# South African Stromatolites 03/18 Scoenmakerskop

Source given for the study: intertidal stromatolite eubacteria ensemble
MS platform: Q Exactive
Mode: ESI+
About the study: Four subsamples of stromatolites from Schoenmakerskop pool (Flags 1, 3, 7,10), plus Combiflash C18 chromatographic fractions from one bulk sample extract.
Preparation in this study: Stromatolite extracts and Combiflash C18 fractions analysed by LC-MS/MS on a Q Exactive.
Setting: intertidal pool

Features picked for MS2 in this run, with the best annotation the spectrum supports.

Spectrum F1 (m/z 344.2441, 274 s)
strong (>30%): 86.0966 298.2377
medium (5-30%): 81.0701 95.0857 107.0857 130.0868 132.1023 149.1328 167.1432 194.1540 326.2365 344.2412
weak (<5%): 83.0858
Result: Level 3: related to FA 12:2 amide of leucine, with +H2O2 (+34.0055 Da). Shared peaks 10, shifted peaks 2. Formula C18H33NO5, [M+H]+. Most simply two hydroxyls across a double bond, position undetermined. The formula is firmer than the structure.
Peaks: 81.0701 = C6H9+; 83.0858 = C6H11+; 86.0966 = C5H12N+; 95.0857 = C7H11+; 107.0857 = C8H11+; 130.0868 = C6H12NO2+; 132.1023 = C6H14NO2+; 298.2377 = C17H32NO3+; 344.2412 = C18H34NO5+ (precursor)

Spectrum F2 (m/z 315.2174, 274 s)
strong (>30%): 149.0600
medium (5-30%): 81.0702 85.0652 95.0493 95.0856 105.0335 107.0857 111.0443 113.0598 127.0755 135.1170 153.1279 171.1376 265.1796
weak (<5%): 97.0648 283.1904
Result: Formula C17H30O5 ([M+H]+), rings plus double bonds: 3. No structure assigned.
Peaks: 81.0702 = C6H9+; 85.0652 = C5H9O+; 95.0493 = C6H7O+; 95.0856 = C7H11+; 97.0648 = C6H9O+; 105.0335 = C7H5O+; 107.0857 = C8H11+; 111.0443 = C6H7O2+; 113.0598 = C6H9O2+; 127.0755 = C7H11O2+; 135.1170 = C10H15+; 149.0600 = C9H9O2+; 153.1279 = C10H17O+; 171.1376 = C10H19O2+; 265.1796 = C16H25O3+; 283.1904 = C16H27O4+

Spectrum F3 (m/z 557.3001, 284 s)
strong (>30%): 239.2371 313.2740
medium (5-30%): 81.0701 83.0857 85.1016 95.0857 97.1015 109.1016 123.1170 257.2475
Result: Ion C25H49O11S+, likely [M+H]+ of C25H48O11S; structure open.
Peaks: 81.0701 = C6H9+; 83.0857 = C6H11+; 85.1016 = C6H13+; 95.0857 = C7H11+; 97.1015 = C7H13+; 109.1016 = C8H13+; 123.1170 = C9H15+; 239.2371 = C16H31O+; 257.2475 = C16H33O2+; 313.2740 = C19H37O3+

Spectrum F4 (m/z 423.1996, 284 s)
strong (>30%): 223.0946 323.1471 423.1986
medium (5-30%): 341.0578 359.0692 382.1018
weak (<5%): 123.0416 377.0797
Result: Composition C20H32NaO8+; not identified further.
Peaks: 123.0416 = C5H8NaO2+; 223.0946 = C10H16NaO4+; 323.1471 = C15H24NaO6+; 423.1986 = C20H32NaO8+ (precursor)

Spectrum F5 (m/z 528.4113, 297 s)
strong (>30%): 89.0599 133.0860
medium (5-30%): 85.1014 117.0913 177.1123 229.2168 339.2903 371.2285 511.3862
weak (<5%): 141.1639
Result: Ion C26H58NO9+, likely [M+NH4]+ of C26H54O9; structure open. Class: Organooxygen compounds.
Peaks: 85.1014 = C6H13+; 89.0599 = C4H9O2+; 117.0913 = C6H13O2+; 133.0860 = C6H13O3+; 141.1639 = C10H21+; 177.1123 = C8H17O4+; 229.2168 = C14H29O2+; 371.2285 = C16H35O9+; 511.3862 = C26H55O9+
Chance of each structure for C26H54O9 [M+NH4]+: CCCCCCCCCCOCCOCCOCCOCCOCCOCCOCCOCCO: 0.47; CC(C)CCCCCCCOCCOCCOCCOCCOCCOCCOCCOCCO: 0.08; CCCCCC(CCC)COCCOCCOCCOCCOCCOCCOCCOCCO: 0.04; other: 0.41

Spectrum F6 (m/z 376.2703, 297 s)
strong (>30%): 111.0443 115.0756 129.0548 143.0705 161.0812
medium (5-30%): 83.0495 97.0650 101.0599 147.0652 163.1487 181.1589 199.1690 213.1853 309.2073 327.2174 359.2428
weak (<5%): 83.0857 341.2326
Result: Ion C19H38NO6+, likely [M+NH4]+ of C19H34O6; structure open. Class: Fatty Acyls.
Peaks: 83.0495 = C5H7O+; 83.0857 = C6H11+; 97.0650 = C6H9O+; 101.0599 = C5H9O2+; 111.0443 = C6H7O2+; 115.0756 = C6H11O2+; 129.0548 = C6H9O3+; 143.0705 = C7H11O3+; 147.0652 = C6H11O4+; 161.0812 = C7H13O4+; 163.1487 = C12H19+; 181.1589 = C12H21O+; 199.1690 = C12H23O2+; 213.1853 = C13H25O2+; 309.2073 = C18H29O4+; 327.2174 = C18H31O5+; 341.2326 = C19H33O5+; 359.2428 = C19H35O6+

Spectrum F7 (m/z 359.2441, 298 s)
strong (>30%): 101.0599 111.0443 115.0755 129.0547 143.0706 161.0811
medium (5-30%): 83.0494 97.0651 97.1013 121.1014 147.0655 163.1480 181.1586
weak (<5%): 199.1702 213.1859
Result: Ion C19H35O6+, likely [M+H]+ of C19H34O6; structure open. Class: Fatty Acyls.
Peaks: 83.0494 = C5H7O+; 97.0651 = C6H9O+; 97.1013 = C7H13+; 101.0599 = C5H9O2+; 111.0443 = C6H7O2+; 115.0755 = C6H11O2+; 121.1014 = C9H13+; 129.0547 = C6H9O3+; 143.0706 = C7H11O3+; 147.0655 = C6H11O4+; 161.0811 = C7H13O4+; 163.1480 = C12H19+; 181.1586 = C12H21O+; 199.1702 = C12H23O2+; 213.1859 = C13H25O2+

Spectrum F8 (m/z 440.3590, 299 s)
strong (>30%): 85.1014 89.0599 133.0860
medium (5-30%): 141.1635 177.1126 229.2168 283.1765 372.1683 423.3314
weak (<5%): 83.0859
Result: Ion C22H50NO7+, likely [M+NH4]+ of C22H46O7; structure open. Class: Organooxygen compounds.
Peaks: 83.0859 = C6H11+; 85.1014 = C6H13+; 89.0599 = C4H9O2+; 133.0860 = C6H13O3+; 141.1635 = C10H21+; 177.1126 = C8H17O4+; 229.2168 = C14H29O2+; 283.1765 = C12H27O7+; 423.3314 = C22H47O7+
Chance of each structure for C22H46O7 [M+NH4]+: CCCCCCCCCCOCCOCCOCCOCCOCCOCCO: 0.45; CC(C)CCCCCCCOCCOCCOCCOCCOCCOCCO: 0.06; other: 0.49
